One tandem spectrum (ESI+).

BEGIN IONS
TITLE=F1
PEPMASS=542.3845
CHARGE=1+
169.0863 7 C9H13O3+
186.1117 5 C9H16NO3+
240.1233 4 C12H18NO4+
437.3056 5 C29H41O3+
496.3804 9 C32H50NO3+
516.3672 6 C31H50NO5+
524.3743 5 C33H50NO4+
526.3539 13 C32H48NO5+
540.3696 5
542.3843 100 precursor
END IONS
Best ion formula, uncertain: C33H52NO5+. RT 362 s.

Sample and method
Source: Acinonyx jubatus
Acquired on: maXis
Study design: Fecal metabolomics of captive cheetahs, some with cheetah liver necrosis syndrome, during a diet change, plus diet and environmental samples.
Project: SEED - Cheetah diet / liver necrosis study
Tags: cheetah, liver, diet, food, fecal
